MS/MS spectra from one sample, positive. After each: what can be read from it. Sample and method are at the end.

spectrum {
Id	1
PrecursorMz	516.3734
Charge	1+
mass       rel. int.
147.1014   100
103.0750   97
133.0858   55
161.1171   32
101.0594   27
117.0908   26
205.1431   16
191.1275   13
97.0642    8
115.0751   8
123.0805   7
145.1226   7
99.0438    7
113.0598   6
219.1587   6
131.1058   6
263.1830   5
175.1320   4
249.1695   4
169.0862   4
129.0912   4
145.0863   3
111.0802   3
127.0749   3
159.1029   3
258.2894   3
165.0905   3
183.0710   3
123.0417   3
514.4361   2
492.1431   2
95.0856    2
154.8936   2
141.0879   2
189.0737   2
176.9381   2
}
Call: Ion C24H54NO10+, likely [M+NH4]+ of C24H50O10; structure open. Likely class: Organooxygen compounds. RT = 3.0 min

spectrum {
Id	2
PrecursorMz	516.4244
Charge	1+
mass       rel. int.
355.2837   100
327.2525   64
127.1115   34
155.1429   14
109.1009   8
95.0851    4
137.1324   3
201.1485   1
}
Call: Ion C29H58NO6+, likely [M+NH4]+ of C29H54O6; structure open. RT = 16.6 min

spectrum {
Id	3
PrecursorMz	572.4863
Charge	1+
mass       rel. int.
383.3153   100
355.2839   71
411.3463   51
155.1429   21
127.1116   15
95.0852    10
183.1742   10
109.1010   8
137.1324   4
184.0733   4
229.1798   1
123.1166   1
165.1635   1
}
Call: triacylglycerol; TG 30:0; C33H62O6; [M+NH4]+. RT = 20.8 min

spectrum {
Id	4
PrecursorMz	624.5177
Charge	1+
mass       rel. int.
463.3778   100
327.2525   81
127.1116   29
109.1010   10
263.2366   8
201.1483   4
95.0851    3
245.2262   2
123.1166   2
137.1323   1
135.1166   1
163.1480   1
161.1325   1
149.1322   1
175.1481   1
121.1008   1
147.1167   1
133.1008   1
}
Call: Level 3: TG 34:2 | C37H66O6 | [M+NH4]+. RT = 21.5 min

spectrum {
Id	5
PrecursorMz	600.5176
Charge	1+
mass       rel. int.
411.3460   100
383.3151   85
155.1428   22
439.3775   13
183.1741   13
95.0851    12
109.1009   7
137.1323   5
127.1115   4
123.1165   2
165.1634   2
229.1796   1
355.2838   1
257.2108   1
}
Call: [M+NH4]+ of TG 32:0, C35H66O6 (rule-based lipid annotation). Sum composition; the individual chains are not resolved. RT = 22.3 min

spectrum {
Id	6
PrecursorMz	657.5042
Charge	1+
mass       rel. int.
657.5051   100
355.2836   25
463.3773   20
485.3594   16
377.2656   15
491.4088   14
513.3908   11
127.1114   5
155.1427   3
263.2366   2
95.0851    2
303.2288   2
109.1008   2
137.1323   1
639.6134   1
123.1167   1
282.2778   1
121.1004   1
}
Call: Tentative composition C39H70NaO6+. RT = 22.8 min

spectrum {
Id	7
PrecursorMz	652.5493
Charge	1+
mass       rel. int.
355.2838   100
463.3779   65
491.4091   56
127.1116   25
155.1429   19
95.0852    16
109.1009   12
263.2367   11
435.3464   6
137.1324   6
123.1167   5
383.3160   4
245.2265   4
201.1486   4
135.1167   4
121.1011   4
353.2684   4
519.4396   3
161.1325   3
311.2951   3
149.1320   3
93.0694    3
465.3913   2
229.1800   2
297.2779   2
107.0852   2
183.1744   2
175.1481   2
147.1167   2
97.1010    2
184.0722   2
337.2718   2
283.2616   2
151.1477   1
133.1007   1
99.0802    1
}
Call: [M+NH4]+ of TG 36:2, C39H70O6 (rule-based lipid annotation). Only the total of carbons and double bonds is known. RT = 22.9 min

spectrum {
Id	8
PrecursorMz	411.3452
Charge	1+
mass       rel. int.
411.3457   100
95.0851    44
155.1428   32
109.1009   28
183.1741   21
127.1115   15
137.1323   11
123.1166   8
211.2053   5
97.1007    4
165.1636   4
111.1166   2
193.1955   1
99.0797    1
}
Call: Ion formula C25H47O4+; adduct and structure open. RT = 23.5 min

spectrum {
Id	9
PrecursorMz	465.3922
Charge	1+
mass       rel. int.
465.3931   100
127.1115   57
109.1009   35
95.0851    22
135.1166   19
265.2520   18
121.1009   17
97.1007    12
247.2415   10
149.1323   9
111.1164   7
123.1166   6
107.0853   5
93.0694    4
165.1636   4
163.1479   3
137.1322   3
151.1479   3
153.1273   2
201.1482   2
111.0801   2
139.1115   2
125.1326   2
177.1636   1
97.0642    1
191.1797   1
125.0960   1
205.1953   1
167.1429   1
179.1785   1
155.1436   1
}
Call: Ion formula C29H53O4+; adduct and structure open. RT = 23.7 min

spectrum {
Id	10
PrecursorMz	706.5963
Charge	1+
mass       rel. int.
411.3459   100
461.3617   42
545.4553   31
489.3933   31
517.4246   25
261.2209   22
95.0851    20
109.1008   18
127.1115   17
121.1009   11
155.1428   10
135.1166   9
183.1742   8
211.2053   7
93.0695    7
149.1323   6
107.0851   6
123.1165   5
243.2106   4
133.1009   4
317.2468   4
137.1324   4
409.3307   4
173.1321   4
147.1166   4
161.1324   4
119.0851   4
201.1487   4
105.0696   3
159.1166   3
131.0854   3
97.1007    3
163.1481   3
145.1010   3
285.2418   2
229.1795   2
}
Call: Level 3: TG 40:3 | C43H76O6 | [M+NH4]+. RT = 24.1 min

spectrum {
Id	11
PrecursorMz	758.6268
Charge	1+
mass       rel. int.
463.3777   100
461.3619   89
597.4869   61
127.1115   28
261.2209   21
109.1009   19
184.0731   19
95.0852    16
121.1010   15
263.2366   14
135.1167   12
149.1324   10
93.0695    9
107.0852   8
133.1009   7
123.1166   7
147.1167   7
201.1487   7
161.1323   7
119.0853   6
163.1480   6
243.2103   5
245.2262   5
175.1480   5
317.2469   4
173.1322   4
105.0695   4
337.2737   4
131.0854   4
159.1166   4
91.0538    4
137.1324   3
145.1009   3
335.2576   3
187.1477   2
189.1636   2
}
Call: Level 3: TG 44:5 | C47H80O6 | [M+NH4]+. RT = 24.3 min

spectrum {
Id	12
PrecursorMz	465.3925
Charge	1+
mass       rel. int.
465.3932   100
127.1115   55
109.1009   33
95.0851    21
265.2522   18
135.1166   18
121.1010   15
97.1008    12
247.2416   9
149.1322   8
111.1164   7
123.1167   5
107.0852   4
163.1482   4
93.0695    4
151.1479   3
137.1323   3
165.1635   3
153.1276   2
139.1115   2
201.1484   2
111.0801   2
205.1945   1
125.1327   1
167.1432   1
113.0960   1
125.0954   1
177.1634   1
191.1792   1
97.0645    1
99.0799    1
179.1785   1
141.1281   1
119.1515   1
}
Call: Ion formula C29H53O4+; adduct and structure open. RT = 24.6 min

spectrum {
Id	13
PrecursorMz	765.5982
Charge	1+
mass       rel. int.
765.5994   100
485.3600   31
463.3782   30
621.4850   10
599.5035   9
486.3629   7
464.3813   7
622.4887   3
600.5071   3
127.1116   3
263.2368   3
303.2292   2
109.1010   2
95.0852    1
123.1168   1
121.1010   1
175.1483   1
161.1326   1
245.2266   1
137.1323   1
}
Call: Tentative composition C47H82NaO6+. RT = 24.9 min

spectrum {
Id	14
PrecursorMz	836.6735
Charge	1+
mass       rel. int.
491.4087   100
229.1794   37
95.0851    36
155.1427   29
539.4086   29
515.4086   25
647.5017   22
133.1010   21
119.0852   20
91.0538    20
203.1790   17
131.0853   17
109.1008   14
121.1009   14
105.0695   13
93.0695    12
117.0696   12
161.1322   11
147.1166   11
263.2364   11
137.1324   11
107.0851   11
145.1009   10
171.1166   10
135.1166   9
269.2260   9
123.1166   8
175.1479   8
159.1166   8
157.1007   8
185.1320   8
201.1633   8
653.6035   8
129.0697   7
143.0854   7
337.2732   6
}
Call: Level 3: TG 50:8 | C53H86O6 | [M+NH4]+. RT = 25.2 min

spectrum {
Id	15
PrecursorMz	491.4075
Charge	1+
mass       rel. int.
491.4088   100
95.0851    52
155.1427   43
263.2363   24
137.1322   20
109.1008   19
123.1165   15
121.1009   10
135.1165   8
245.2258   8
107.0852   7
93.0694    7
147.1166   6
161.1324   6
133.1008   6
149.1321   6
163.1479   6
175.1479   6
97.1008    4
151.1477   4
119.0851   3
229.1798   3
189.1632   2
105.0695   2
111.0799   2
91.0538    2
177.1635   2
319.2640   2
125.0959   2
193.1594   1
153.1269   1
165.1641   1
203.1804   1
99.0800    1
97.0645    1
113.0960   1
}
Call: Ion formula C31H55O4+; adduct and structure open. RT = 25.5 min

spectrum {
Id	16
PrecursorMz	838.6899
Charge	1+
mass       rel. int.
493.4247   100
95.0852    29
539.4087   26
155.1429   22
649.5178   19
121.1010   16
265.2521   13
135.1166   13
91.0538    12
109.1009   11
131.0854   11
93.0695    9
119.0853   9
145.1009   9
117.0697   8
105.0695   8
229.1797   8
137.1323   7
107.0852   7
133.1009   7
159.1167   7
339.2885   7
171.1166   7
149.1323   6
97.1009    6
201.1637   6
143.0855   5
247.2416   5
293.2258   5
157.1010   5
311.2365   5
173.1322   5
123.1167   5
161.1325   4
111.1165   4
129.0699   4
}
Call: Lipid: TG 50:7 (C53H88O6, [M+NH4]+). Sum composition; the individual chains are not resolved. RT = 25.8 min

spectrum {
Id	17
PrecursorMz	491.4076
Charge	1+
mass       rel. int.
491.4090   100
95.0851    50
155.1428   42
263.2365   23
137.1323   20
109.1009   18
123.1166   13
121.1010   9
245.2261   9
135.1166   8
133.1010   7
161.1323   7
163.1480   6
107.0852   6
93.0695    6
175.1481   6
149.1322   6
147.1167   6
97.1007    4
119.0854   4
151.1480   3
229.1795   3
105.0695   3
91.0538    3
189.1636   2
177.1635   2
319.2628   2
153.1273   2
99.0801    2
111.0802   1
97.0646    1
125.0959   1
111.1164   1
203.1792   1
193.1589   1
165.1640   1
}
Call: Ion formula C31H55O4+; adduct and structure open. RT = 26.1 min

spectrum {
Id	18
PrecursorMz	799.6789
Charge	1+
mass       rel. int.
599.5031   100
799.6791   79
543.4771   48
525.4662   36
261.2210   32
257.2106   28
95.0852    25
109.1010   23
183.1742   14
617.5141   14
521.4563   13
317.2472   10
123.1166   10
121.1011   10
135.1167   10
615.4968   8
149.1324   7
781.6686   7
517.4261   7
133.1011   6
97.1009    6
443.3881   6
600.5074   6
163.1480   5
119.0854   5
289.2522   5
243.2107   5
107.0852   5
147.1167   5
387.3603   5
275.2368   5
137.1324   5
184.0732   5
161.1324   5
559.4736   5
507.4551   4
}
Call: Ion C51H91O6+, likely [M+H]+ of C51H90O6; structure open. Likely class: Glycerolipids. RT = 26.3 min

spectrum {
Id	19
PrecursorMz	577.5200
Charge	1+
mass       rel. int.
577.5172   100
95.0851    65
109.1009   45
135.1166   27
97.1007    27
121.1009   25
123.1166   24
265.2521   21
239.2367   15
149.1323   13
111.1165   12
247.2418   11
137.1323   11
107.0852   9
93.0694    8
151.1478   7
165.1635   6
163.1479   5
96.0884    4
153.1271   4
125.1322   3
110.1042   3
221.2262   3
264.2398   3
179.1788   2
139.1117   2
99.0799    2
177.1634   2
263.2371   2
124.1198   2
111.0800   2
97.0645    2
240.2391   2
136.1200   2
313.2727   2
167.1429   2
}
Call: Ion C37H69O4+, likely [M+H-H2O]+ of C37H70O5; structure open. RT = 27.8 min

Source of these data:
Sample origin: Homo sapiens
MS platform: LTQ Velos ETD
Material: blood plasma
Method: LC-MS/MS lipidomics, positive mode
Title: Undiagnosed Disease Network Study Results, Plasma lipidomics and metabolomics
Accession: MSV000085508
